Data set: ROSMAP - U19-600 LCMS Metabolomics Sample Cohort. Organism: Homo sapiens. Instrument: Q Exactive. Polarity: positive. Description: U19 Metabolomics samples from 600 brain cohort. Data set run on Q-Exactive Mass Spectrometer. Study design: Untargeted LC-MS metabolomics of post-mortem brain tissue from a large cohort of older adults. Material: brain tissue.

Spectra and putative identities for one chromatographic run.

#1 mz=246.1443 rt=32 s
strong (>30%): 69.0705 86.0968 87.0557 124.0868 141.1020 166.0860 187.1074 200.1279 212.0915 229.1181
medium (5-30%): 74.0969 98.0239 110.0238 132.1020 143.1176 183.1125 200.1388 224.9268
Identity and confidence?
C10H20N3O4+; most likely C10H19N3O4 as [M+H]+. No structure assigned. Estimated probability 1.00.
Peaks:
- 69.0705: C5H9+ (C5H11N3O4 lost)
- 74.0969: C4H12N+ (C6H8N2O4 lost)
- 86.0968: C5H12N+ (C5H8N2O4 lost)
- 87.0557: C3H7N2O+ (C7H13NO3 lost)
- 98.0239: C4H4NO2+ (C6H16N2O2 lost)
- 110.0238: C5H4NO2+ (C5H16N2O2 lost)
- 124.0868: C6H10N3+ (C4H10O4 lost)
- 132.1020: C6H14NO2+ (C4H6N2O2 lost)
- 141.1020: C7H13N2O+ (C3H7NO3 lost)
- 143.1176: C7H15N2O+ (C3H5NO3 lost)
- 166.0860: C9H12NO2+ (CH8N2O2 lost)
- 183.1125: C9H15N2O2+ (CH5NO2 lost)
- 187.1074: C8H15N2O3+ (C2H5NO lost)
- 200.1388: C9H18N3O2+ (CH2O2 lost)
- 229.1181: C10H17N2O4+ (NH3 lost)

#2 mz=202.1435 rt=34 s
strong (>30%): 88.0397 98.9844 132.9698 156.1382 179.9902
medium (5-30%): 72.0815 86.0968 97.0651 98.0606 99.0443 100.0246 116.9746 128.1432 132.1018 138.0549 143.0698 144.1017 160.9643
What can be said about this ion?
C10H20NO3+; most likely C10H19NO3 as [M+H]+. No structure assigned. Estimated probability 0.94.
Peaks:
- 72.0815: C4H10N+ (C6H10O3 lost)
- 86.0968: C5H12N+ (C5H8O3 lost)
- 88.0397: C3H6NO2+ (C7H14O lost)
- 97.0651: C6H9O+ (C4H11NO2 lost)
- 98.0606: C5H8NO+ (C5H12O2 lost)
- 99.0443: C5H7O2+ (C5H13NO lost)
- 128.1432: C8H18N+ (C2H2O3 lost)
- 132.1018: C6H14NO2+ (C4H6O lost)
- 143.0698: C7H11O3+ (C3H9N lost)
- 144.1017: C7H14NO2+ (C3H6O lost)
- 156.1382: C9H18NO+ (CH2O2 lost)

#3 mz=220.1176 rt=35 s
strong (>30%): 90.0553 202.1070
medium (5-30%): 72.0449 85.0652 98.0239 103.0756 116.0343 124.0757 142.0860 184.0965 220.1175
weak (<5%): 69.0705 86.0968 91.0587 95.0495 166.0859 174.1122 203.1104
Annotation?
Level 2: pantothenic acid | C9H17NO5 | [M+H]+ | C(=O)(NCCC(=O)O)C(O)C(C)(C)CO.
Peaks:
- 69.0705: C5H9+ (C4H9NO5 lost)
- 72.0449: C3H6NO+ (C6H12O4 lost)
- 85.0652: C5H9O+ (C4H9NO4 lost)
- 86.0968: C5H12N+ (C4H6O5 lost)
- 90.0553: C3H8NO2+ (C6H10O3 lost)
- 95.0495: C6H7O+ (C3H11NO4 lost)
- 98.0239: C4H4NO2+ (C5H14O3 lost)
- 103.0756: C5H11O2+ (piece *C(O)C(C)(C)CO)
- 116.0343: C4H6NO3+ (piece *C(=O)NCCC(=O)O)
- 124.0757: C7H10NO+ (C2H8O4 lost)
- 142.0860: C7H12NO2+ (C2H6O3 lost)
- 166.0859: C9H12NO2+ (3 H2O lost)
- 174.1122: C8H16NO3+ (CH2O2 lost)
- 184.0965: C9H14NO3+ (2 H2O lost)
- 202.1070: C9H16NO4+ (H2O lost)
- 220.1175: precursor

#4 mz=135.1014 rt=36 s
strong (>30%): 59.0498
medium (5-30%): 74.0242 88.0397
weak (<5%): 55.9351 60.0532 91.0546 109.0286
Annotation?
C6H15O3+; most likely C6H14O3 as [M+H]+. No structure assigned. Class: Organooxygen compounds. Estimated probability 0.97.
Peaks:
- 59.0498: C3H7O+ (C3H8O2 lost)

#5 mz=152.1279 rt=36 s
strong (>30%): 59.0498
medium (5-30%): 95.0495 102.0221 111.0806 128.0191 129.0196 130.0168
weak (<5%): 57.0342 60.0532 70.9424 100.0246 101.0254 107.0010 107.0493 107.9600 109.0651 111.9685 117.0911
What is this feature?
C6H18NO3+; most likely C6H14O3 as [M+NH4]+. No structure assigned. Estimated probability 0.96.
Peaks:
- 59.0498: C3H7O+ (C3H11NO2 lost)
Ranked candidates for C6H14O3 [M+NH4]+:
- 11% poly(propylene glycol) macromolecule, CC(O)COC(C)CO
- 7% 1,1'-oxydi-2-propanol, CC(O)COCC(C)O
- 82% something else

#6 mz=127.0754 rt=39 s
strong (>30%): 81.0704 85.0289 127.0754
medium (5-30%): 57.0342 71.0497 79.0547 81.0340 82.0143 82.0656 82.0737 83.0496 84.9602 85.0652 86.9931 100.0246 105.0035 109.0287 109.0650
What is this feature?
Ion formula C7H11O2+; adduct and structure open. Estimated probability 1.00.
Peaks:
- 57.0342: C3H5O+ (C4H6O lost)
- 71.0497: C4H7O+ (C3H4O lost)
- 79.0547: C6H7+ (CH4O2 lost)
- 81.0340: C5H5O+ (C2H6O lost)
- 81.0704: C6H9+ (CH2O2 lost)
- 83.0496: C5H7O+ (C2H4O lost)
- 85.0289: C4H5O2+ (C3H6 lost)
- 85.0652: C5H9O+ (C2H2O lost)
- 109.0650: C7H9O+ (H2O lost)
- 127.0754: precursor

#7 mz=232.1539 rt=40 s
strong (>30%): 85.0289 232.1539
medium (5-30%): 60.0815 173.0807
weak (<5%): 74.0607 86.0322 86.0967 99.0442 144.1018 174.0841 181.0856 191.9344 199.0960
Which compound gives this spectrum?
C11H21NO4, seen as [M+H]+: CAR 4:0. The spectrum gives chain length, not branching or attachment site.
Peaks:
- 60.0815: C3H10N+ (C8H12O4 lost)
- 85.0289: C4H5O2+ (C7H17NO2 lost)
- 144.1018: C7H14NO2+ (C4H8O2 lost)
- 173.0807: C8H13O4+ (C3H9N lost)
- 232.1539: precursor

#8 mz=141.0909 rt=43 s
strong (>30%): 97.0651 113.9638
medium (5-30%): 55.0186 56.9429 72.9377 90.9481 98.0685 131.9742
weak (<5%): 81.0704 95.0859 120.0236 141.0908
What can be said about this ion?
Ion formula C8H13O2+; adduct and structure open. Estimated probability 1.00.
Peaks:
- 55.0186: C3H3O+ (C5H10O lost)
- 97.0651: C6H9O+ (C2H4O lost)
- 141.0908: precursor
Ranked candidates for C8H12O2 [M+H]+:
- 23% ethenyl hex-2-enoate, C=COC(=O)C=CCCC
- 7% 6-ethenoxyhex-1-en-3-one, C=COCCCC(=O)C=C
- 5% CCCC=CC(=O)CC=O (in silico)
- 4% 5-oxooct-6-enal, CC=CC(=O)CCCC=O
- 4% ethenyl 4-methylpent-2-enoate, C=COC(=O)C=CC(C)C
- 57% something else

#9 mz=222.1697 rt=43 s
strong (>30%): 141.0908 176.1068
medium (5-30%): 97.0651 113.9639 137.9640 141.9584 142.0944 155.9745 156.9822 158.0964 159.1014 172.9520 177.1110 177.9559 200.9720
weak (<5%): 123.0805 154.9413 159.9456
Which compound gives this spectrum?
C10H24NO4+; most likely C10H20O4 as [M+NH4]+. No structure assigned. Estimated probability 0.98.
Peaks:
- 97.0651: C6H9O+ (C4H15NO3 lost)
- 123.0805: C8H11O+ (C2H13NO3 lost)
- 141.0908: C8H13O2+ (C2H11NO2 lost)
- 159.1014: C8H15O3+ (C2H9NO lost)

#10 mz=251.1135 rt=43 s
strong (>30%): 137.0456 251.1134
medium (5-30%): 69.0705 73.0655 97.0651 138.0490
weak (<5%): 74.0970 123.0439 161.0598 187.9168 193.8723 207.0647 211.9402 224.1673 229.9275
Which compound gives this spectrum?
C11H15N4O3+; most likely C11H14N4O3 as [M+H]+. No structure assigned. Estimated probability 0.95.
Peaks:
- 69.0705: C5H9+ (C6H6N4O3 lost)
- 73.0655: C4H9O+ (C7H6N4O2 lost)
- 97.0651: C6H9O+ (C5H6N4O2 lost)
- 137.0456: C5H5N4O+ (C6H10O2 lost)
- 251.1134: precursor
Ranked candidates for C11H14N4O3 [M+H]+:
- 18% O=C(O)CCCCCn1cnc2c(=O)[nH]cnc21 (in silico)
- 6% Aristeromycin M, CC1CC(n2cnc3c(=O)[nH]cnc32)C(O)C1O
- 76% something else

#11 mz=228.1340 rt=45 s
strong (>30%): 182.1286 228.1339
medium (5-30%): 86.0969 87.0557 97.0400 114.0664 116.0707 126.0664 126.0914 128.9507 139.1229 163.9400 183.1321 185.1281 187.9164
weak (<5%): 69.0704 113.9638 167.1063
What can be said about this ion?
C10H18N3O3+; most likely C10H17N3O3 as [M+H]+. No structure assigned. Estimated probability 0.93.
Peaks:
- 69.0704: C5H9+ (C5H9N3O3 lost)
- 86.0969: C5H12N+ (C5H6N2O3 lost)
- 87.0557: C3H7N2O+ (C7H11NO2 lost)
- 97.0400: C4H5N2O+ (C6H13NO2 lost)
- 114.0664: C4H8N3O+ (C6H10O2 lost)
- 116.0707: C5H10NO2+ (C5H8N2O lost)
- 126.0664: C5H8N3O+ (C5H10O2 lost)
- 126.0914: C7H12NO+ (C3H6N2O2 lost)
- 139.1229: C8H15N2+ (C2H3NO3 lost)
- 182.1286: C9H16N3O+ (CH2O2 lost)
- 185.1281: C9H17N2O2+ (HNCO lost)
- 228.1339: precursor

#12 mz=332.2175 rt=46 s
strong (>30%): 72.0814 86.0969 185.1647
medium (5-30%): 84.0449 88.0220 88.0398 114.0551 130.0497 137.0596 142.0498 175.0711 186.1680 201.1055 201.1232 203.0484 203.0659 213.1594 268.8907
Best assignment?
C15H30N3O5+; most likely C15H29N3O5 as [M+H]+. No structure assigned. Estimated probability 0.93.
Peaks:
- 72.0814: C4H10N+
- 84.0449: C4H6NO+
- 86.0969: C5H12N+
- 88.0398: C3H6NO2+
- 114.0551: C5H8NO2+
- 130.0497: C5H8NO3+
- 137.0596: C8H9O2+ (C7H21N3O3 lost)
- 142.0498: C6H8NO3+ (C9H22N2O2 lost)
- 175.0711: C6H11N2O4+ (C9H19NO lost)
- 185.1647: C10H21N2O+ (C5H9NO4 lost)
- 201.1232: C9H17N2O3+ (C6H13NO2 lost)
- 203.0659: C7H11N2O5+ (C8H19N lost)
- 213.1594: C11H21N2O2+ (C4H9NO3 lost)
Ranked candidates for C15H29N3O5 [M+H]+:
- 8% Leu-Val-Thr, CC(C)CC(N)C(=O)NC(C(=O)NC(C(=O)O)C(C)O)C(C)C
- 3% Ile-Val-Thr, CCC(C)C(N)C(=O)NC(C(=O)NC(C(=O)O)C(C)O)C(C)C
- 89% something else

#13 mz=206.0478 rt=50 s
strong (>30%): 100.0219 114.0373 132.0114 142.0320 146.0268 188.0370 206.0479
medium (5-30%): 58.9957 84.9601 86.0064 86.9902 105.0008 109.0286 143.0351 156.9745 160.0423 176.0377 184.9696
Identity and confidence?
C7H12NO4S+; most likely C7H11NO4S as [M+H]+. No structure assigned. Class: Carboxylic acids and derivatives. Estimated probability 0.83.
Peaks:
- 58.9957: C2H3S+ (C5H9NO4 lost)
- 86.0064: C3H4NS+ (C4H8O4 lost)
- 86.9902: C3H3OS+ (C4H9NO3 lost)
- 100.0219: C4H6NS+ (C3H6O4 lost)
- 105.0008: C3H5O2S+ (C4H7NO2 lost)
- 109.0286: C6H5O2+ (CH7NO2S lost)
- 114.0373: C5H8NS+ (C2H4O4 lost)
- 132.0114: C4H6NO2S+ (C3H6O2 lost)
- 142.0320: C6H8NOS+ (CH2O2 + H2O lost)
- 146.0268: C5H8NO2S+ (C2H4O2 lost)
- 160.0423: C6H10NO2S+ (CH2O2 lost)
- 176.0377: C6H10NO3S+ (CH2O lost)
- 188.0370: C7H10NO3S+ (H2O lost)
- 206.0479: precursor
Ranked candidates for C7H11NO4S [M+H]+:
- 9% CC(C(=O)O)C1NC(C(=O)O)CS1 (in silico)
- 6% CC(=O)C(O)C1NC(C(=O)O)CS1 (in silico)
- 85% something else

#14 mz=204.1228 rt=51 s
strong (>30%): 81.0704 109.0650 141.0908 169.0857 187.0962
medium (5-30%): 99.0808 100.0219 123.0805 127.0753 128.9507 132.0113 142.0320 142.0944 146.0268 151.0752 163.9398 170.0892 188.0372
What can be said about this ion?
Ion formula C9H18NO4+; adduct and structure open. Estimated probability 1.00.
Peaks:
- 81.0704: C6H9+ (C3H9NO4 lost)
- 99.0808: C6H11O+ (C3H7NO3 lost)
- 109.0650: C7H9O+ (C2H9NO3 lost)
- 123.0805: C8H11O+ (CH7NO3 lost)
- 127.0753: C7H11O2+ (C2H7NO2 lost)
- 141.0908: C8H13O2+ (CH5NO2 lost)
- 151.0752: C9H11O2+ (2 H2O + NH3 lost)
- 169.0857: C9H13O3+ (H2O + NH3 lost)
- 187.0962: C9H15O4+ (NH3 lost)

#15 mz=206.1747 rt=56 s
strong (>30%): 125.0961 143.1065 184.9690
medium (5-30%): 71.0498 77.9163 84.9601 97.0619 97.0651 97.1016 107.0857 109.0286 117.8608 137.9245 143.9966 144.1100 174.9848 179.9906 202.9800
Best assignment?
C10H24NO3+; most likely C10H20O3 as [M+NH4]+. No structure assigned. Estimated probability 0.96.
Peaks:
- 71.0498: C4H7O+ (C6H17NO2 lost)
- 97.0651: C6H9O+ (C4H15NO2 lost)
- 97.1016: C7H13+ (C3H11NO3 lost)
- 107.0857: C8H11+ (C2H13NO3 lost)
- 125.0961: C8H13O+ (C2H11NO2 lost)
- 143.1065: C8H15O2+ (C2H9NO lost)

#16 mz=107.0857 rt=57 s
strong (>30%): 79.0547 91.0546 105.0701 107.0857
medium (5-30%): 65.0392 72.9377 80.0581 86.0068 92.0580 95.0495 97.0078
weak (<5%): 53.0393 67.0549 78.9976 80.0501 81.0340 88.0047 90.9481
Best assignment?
Ion formula C8H11+; adduct and structure open. Estimated probability 1.00.
Peaks:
- 53.0393: C4H5+ (C4H6 lost)
- 65.0392: C5H5+ (C3H6 lost)
- 67.0549: C5H7+ (C3H4 lost)
- 79.0547: C6H7+ (C2H4 lost)
- 91.0546: C7H7+ (CH4 lost)
- 107.0857: precursor
Ranked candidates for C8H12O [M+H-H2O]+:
- 7% 2,5-dimethylcyclohexa-2,4-dien-1-ol, CC1=CC=C(C)C(O)C1
- 6% 1,5-dimethylcyclohexa-2,4-dien-1-ol, CC1=CC=CC(C)(O)C1
- 5% 1,4-dimethylcyclohexa-2,4-dien-1-ol, CC1=CCC(C)(O)C=C1
- 82% something else

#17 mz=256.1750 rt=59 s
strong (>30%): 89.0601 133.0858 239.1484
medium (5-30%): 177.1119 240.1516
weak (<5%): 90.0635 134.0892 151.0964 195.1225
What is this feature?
C10H22O6, seen as [M+NH4]+; assigned to pentaethylene glycol, OCCOCCOCCOCCOCCO. Estimated probability 0.91.
Peaks:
- 89.0601: C4H9O2+ (piece *CCOCCO)
- 133.0858: C6H13O3+ (piece *CCOCCOCCO)
- 151.0964: C6H15O4+ (piece *OCCOCCOCCO)
- 177.1119: C8H17O4+ (piece *CCOCCOCCOCCO)
- 239.1484: C10H23O6+ (NH3 lost)
Ranked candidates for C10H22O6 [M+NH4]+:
- 91% pentaethylene glycol, OCCOCCOCCOCCOCCO
- 9% something else

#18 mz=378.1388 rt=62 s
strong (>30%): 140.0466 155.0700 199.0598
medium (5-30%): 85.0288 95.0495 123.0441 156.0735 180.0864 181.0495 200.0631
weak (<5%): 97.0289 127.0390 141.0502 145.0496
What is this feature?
[M+NH4]+ of C15H20O10: Glucosyringic acid, COc1cc(C(=O)O)cc(OC)c1OC1OC(CO)C(O)C(O)C1O, or an isomer much like it. Class: Tannins. Estimated probability 0.94.
Peaks:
- 85.0288: C4H5O2+
- 95.0495: C6H7O+
- 123.0441: C7H7O2+
- 140.0466: C7H8O3+•
- 155.0700: C8H11O3+
- 180.0864: C6H14NO5+ (C9H10O5 lost)
- 181.0495: C9H9O4+ (C6H15NO6 lost)
- 199.0598: C9H11O5+ (C6H13NO5 lost)
Ranked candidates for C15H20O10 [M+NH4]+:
- 40% Glucosyringic acid, COc1cc(C(=O)O)cc(OC)c1OC1OC(CO)C(O)C(O)C1O
- 12% Benzoic acid + 1O, 2MeO, O-Hex, COc1cc(C(=O)OC2OC(CO)C(O)C(O)C2O)cc(OC)c1O
- 48% something else

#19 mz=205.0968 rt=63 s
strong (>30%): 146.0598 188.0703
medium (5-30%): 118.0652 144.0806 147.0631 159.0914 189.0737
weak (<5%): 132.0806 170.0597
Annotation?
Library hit: Tryptophan; C11H12N2O2; [M+H]+; NC(Cc1c[nH]c2ccccc12)C(=O)O. The isomer O=C(O)CNCc1c[nH]c2ccccc12 fits about as well.
Peaks:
- 118.0652: C8H8N+ (C3H5NO2 lost)
- 132.0806: C9H10N+ (C2H3NO2 lost)
- 144.0806: C10H10N+ (CH3NO2 lost)
- 146.0598: C9H8NO+ (C2H5NO lost)
- 159.0914: C10H11N2+ (CH2O2 lost)
- 170.0597: C11H8NO+ (H2O + NH3 lost)
- 188.0703: C11H10NO2+ (NH3 lost)

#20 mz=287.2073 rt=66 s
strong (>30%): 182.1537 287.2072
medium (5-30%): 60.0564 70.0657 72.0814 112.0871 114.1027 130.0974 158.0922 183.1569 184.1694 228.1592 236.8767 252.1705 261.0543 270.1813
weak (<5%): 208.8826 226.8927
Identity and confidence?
C13H27N4O3+; most likely C13H26N4O3 as [M+H]+. No structure assigned. Estimated probability 0.97.
Peaks:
- 70.0657: C4H8N+
- 72.0814: C4H10N+
- 112.0871: C5H10N3+ (C8H17NO3 lost)
- 114.1027: C5H12N3+ (C8H15NO3 lost)
- 130.0974: C5H12N3O+ (C8H15NO2 lost)
- 158.0922: C6H12N3O2+ (C7H15NO lost)
- 182.1537: C11H20NO+ (C2H7N3O2 lost)
- 184.1694: C11H22NO+ (C2H5N3O2 lost)
- 228.1592: C12H22NO3+ (CH5N3 lost)
- 252.1705: C13H22N3O2+ (H2O + NH3 lost)
- 270.1813: C13H24N3O3+ (NH3 lost)
- 287.2072: precursor

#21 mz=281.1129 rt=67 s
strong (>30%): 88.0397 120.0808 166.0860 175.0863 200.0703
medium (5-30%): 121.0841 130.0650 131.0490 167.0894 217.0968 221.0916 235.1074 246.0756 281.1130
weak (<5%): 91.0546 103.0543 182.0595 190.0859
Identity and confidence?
[M+H]+, C13H16N2O5, NC(CC(=O)O)C(O)=NC(Cc1ccccc1)C(=O)O, Asp-Phe [level 2] No standard was run, so an isomer is possible.
Peaks:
- 88.0397: C3H6NO2+ (C10H11NO3 lost)
- 91.0546: C7H7+ benzyl/tropylium
- 103.0543: C8H7+ (C5H10N2O5 lost)
- 120.0808: C8H10N+ phenylalanine immonium
- 130.0650: C9H8N+ (C4H9NO5 lost)
- 131.0490: C9H7O+ (C4H10N2O4 lost)
- 166.0860: C9H12NO2+ (C4H5NO3 lost)
- 175.0863: C10H11N2O+ (C3H6O4 lost)
- 182.0595: C12H8NO+ (CH9NO4 lost)
- 190.0859: C11H12NO2+ (C2H5NO3 lost)
- 200.0703: C12H10NO2+ (CH7NO3 lost)
- 217.0968: C12H13N2O2+ (CH2O2 + H2O lost)
- 221.0916: C11H13N2O3+ (piece *C(N)C(O)=NC(Cc1ccccc1)C(=O)O)
- 235.1074: C12H15N2O3+ (CH2O2 lost)
- 246.0756: C13H12NO4+ (H2O + NH3 lost)
- 281.1130: precursor

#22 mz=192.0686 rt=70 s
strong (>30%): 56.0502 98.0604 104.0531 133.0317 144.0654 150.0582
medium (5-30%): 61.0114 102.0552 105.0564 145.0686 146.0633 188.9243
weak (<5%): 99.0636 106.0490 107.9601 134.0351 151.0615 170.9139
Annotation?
[M+H]+, C7H13NO3S, C(CSC)C(NC(C)=O)C(=O)O, N-acetyl-dl-methionine [level 2] The isomer CCCC(=O)NC(CS)C(=O)O fits about as well.
Peaks:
- 56.0502: C3H6N+ (C4H8O3S lost)
- 61.0114: C2H5S+ (C5H9NO3 lost)
- 98.0604: C5H8NO+ (C2H6O2S lost)
- 102.0552: C4H8NO2+ (C3H6OS lost)
- 104.0531: C4H10NS+ (C3H4O3 lost)
- 133.0317: C5H9O2S+ (C2H5NO lost)
- 144.0654: C6H10NO3+ (CH4S lost)
- 146.0633: C6H12NOS+ (CH2O2 lost)
- 150.0582: C5H12NO2S+ (C2H2O lost)

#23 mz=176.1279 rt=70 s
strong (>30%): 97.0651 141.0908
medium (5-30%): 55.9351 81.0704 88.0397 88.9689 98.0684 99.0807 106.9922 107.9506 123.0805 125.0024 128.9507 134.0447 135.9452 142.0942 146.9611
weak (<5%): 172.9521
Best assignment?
C8H18NO3+; most likely C8H14O3 as [M+NH4]+. No structure assigned. Estimated probability 0.95.
Peaks:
- 81.0704: C6H9+ (C2H9NO3 lost)
- 97.0651: C6H9O+ (C2H9NO2 lost)
- 99.0807: C6H11O+ (C2H7NO2 lost)
- 123.0805: C8H11O+ (2 H2O + NH3 lost)
- 141.0908: C8H13O2+ (H2O + NH3 lost)
Ranked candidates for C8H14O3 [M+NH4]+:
- 5% 5-ethyl-5-[(1R)-1-hydroxyethyl]oxolan-2-one, CCC1(C(C)O)CCC(=O)O1
- 5% 4-ethyl-5-oxohexanoic acid, CCC(CCC(=O)O)C(C)=O
- 4% 6-(1-hydroxyethyl)-5-methyloxan-2-one, CC(O)C1OC(=O)CCC1C
- 86% something else

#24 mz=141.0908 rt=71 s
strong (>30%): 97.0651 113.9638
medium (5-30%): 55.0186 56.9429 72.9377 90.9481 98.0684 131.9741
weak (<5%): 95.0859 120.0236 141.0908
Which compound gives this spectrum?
Ion formula C8H13O2+; adduct and structure open. Estimated probability 1.00.
Peaks:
- 55.0186: C3H3O+ (C5H10O lost)
- 97.0651: C6H9O+ (C2H4O lost)
- 141.0908: precursor
Ranked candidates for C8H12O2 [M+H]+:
- 23% ethenyl hex-2-enoate, C=COC(=O)C=CCCC
- 7% 6-ethenoxyhex-1-en-3-one, C=COCCCC(=O)C=C
- 5% CCCC=CC(=O)CC=O (in silico)
- 4% 5-oxooct-6-enal, CC=CC(=O)CCCC=O
- 4% ethenyl 4-methylpent-2-enoate, C=COC(=O)C=CC(C)C
- 57% something else

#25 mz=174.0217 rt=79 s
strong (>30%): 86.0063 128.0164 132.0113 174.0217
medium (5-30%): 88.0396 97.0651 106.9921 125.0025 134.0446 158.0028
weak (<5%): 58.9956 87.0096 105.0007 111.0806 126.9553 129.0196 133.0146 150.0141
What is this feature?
Ion formula C6H8NO3S+; adduct and structure open. Estimated probability 0.97.
Peaks:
- 86.0063: C3H4NS+ (C3H4O3 lost)
- 88.0396: C3H6NO2+ (C3H2OS lost)
- 128.0164: C5H6NOS+ (CH2O2 lost)
- 132.0113: C4H6NO2S+ (C2H2O lost)
- 174.0217: precursor
Ranked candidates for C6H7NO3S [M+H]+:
- 15% CC(=O)C1=NC(C(=O)O)CS1 (in silico)
- 7% 7-oxo-4-thia-1-azabicyclo[3.2.0]heptane-2-carboxylic acid, O=C(O)C1CSC2CC(=O)N21
- 78% something else

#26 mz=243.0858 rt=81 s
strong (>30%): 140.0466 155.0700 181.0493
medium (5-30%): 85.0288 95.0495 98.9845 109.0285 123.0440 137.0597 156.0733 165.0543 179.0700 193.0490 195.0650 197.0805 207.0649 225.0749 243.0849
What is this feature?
C11H15O6+; most likely C11H14O6 as [M+H]+. No structure assigned. Estimated probability 0.99.
Peaks:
- 85.0288: C4H5O2+ (C7H10O4 lost)
- 95.0495: C6H7O+ (C5H8O5 lost)
- 109.0285: C6H5O2+ (C5H10O4 lost)
- 123.0440: C7H7O2+ (C4H8O4 lost)
- 137.0597: C8H9O2+ (C3H6O4 lost)
- 140.0466: C7H8O3+•
- 155.0700: C8H11O3+ (C3H4O3 lost)
- 165.0543: C9H9O3+ (C2H6O3 lost)
- 179.0700: C10H11O3+ (CH2O2 + H2O lost)
- 181.0493: C9H9O4+ (C2H6O2 lost)
- 193.0490: C10H9O4+ (CH6O2 lost)
- 195.0650: C10H11O4+ (CH4O2 lost)
- 197.0805: C10H13O4+ (CH2O2 lost)
- 207.0649: C11H11O4+ (2 H2O lost)
- 243.0849: precursor
Ranked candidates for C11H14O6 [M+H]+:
- 44% 2,3-dihydroxy-1-(4-hydroxy-3,5-dimethoxyphenyl)propan-1-one, COc1cc(C(=O)C(O)CO)cc(OC)c1O
- 56% something else

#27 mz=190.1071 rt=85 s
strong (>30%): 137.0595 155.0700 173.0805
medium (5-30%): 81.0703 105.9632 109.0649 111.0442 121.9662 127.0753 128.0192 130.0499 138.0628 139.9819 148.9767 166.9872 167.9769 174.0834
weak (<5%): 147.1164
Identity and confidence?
Ion formula C8H16NO4+; adduct and structure open. Estimated probability 1.00.
Peaks:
- 81.0703: C6H9+ (C2H7NO4 lost)
- 109.0649: C7H9O+ (CH7NO3 lost)
- 111.0442: C6H7O2+ (C2H9NO2 lost)
- 127.0753: C7H11O2+ (CH5NO2 lost)
- 137.0595: C8H9O2+ (2 H2O + NH3 lost)
- 155.0700: C8H11O3+ (H2O + NH3 lost)
- 173.0805: C8H13O4+ (NH3 lost)

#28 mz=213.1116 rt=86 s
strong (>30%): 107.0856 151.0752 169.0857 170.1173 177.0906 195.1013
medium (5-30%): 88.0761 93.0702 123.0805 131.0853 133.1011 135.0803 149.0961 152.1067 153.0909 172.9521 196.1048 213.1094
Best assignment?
C11H17O4+; most likely C11H16O4 as [M+H]+. No structure assigned. Estimated probability 0.94.
Peaks:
- 93.0702: C7H9+ (C4H8O4 lost)
- 107.0856: C8H11+ (C3H6O4 lost)
- 123.0805: C8H11O+ (C3H6O3 lost)
- 131.0853: C10H11+ (CH6O4 lost)
- 133.1011: C10H13+ (CH4O4 lost)
- 135.0803: C9H11O+ (C2H6O3 lost)
- 149.0961: C10H13O+ (CH2O2 + H2O lost)
- 151.0752: C9H11O2+ (C2H6O2 lost)
- 153.0909: C9H13O2+ (C2H4O2 lost)
- 169.0857: C9H13O3+ (C2H4O lost)
- 177.0906: C11H13O2+ (2 H2O lost)
- 195.1013: C11H15O3+ (H2O lost)
Ranked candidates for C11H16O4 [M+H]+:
- 14% Piterrione D, CC(=O)CCC1=C(CC(C)O)C(=O)OC1
- 4% 6,7-dihydroxy-2-propyl-2,4-octadien-4-olide, CCCC1=CC(=CC(O)C(C)O)OC1=O
- 82% something else

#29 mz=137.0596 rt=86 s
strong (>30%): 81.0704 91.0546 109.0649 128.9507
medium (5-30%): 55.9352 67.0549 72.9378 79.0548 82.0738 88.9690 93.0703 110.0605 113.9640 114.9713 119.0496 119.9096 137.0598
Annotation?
Ion formula C8H9O2+; adduct and structure open. Estimated probability 1.00.
Peaks:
- 67.0549: C5H7+ (C3H2O2 lost)
- 79.0548: C6H7+ (C2H2O2 lost)
- 81.0704: C6H9+ (C2O2 lost)
- 91.0546: C7H7+ (CH2O2 lost)
- 93.0703: C7H9+ (CO2 lost)
- 109.0649: C7H9O+ (CO lost)
- 119.0496: C8H7O+ (H2O lost)
- 137.0598: precursor
